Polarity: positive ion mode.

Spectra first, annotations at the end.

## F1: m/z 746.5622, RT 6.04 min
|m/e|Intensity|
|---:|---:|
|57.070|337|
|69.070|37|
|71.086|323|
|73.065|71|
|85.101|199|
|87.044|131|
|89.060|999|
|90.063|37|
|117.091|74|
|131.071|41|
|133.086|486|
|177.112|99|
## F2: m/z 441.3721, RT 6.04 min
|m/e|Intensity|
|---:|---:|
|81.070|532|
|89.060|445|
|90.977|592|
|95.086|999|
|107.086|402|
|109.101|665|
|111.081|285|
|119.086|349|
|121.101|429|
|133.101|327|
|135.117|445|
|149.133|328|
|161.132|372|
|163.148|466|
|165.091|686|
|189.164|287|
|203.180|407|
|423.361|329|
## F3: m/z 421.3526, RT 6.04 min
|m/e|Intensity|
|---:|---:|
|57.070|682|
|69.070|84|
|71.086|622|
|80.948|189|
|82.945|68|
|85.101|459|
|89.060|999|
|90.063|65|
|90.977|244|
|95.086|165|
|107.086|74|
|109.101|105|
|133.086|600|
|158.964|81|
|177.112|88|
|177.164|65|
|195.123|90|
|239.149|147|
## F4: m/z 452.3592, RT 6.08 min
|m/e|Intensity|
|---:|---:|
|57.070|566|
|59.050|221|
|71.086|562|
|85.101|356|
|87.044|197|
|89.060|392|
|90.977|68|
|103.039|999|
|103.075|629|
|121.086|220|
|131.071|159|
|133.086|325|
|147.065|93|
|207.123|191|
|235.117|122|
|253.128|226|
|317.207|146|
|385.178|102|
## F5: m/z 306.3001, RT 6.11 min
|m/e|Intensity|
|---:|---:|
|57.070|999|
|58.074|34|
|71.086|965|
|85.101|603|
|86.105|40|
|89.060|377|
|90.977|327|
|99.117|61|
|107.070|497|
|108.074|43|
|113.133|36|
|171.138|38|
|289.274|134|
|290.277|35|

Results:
F1 (746.5622): Likely formula C37H76O13 ([M+NH4]+, ion C37H80NO13+). Likely class: Organooxygen compounds.
Chance of each structure for C37H76O13 [M+NH4]+: CCCCCCCCCCCCCOCCOCCOCCOCCOCCOCCOCCOCCOCCOCCOCCOCCO 30%; CC(C)CCCCCCCCCCOCCOCCOCCOCCOCCOCCOCCOCCOCCOCCOCCOCCO 6%; something else 64%
F2 (441.3721): Fragment formulas: 165.091 C10H13O2+, 163.148 C12H19+, 135.117 C10H15+, 109.101 C8H13+, 95.086 C7H11+, 81.070 C6H9+. The ion is C30H49O2+. Likely class: Prenol lipids. Confidence 1.00.
F3 (421.3526): Likely formula C23H48O6 ([M+H]+, ion C23H49O6+). Likely class: Organooxygen compounds.
Chance of each structure for C23H48O6 [M+H]+: 2-[2-[2-[2-(2-tridecoxyethoxy)ethoxy]ethoxy]ethoxy]ethanol, CCCCCCCCCCCCCOCCOCCOCCOCCOCCO 48%; something else 52%
F4 (452.3592): Likely formula C23H46O7 ([M+NH4]+, ion C23H50NO7+). Likely class: Carboxylic acids and derivatives.
Chance of each structure for C23H46O7 [M+NH4]+: CCCCCCCCCCCCCOCCOCCOCCOCCOCC(=O)O 30%; CCCCCCCCCCCCCOC(=O)COCCOCCOCCOCCO 18%; something else 52%
F5 (306.3001): Peaks explained: 107.070 C4H11O3+, 85.101 C6H13+, 71.086 C5H11+, 57.070 C4H9+. Likely formula C17H36O3 ([M+NH4]+, ion C17H40NO3+). Likely class: Organooxygen compounds. Confidence 0.97.
Chance of each structure for C17H36O3 [M+NH4]+: 2-(2-tridecoxyethoxy)ethanol, CCCCCCCCCCCCCOCCOCCO 16%; something else 84%
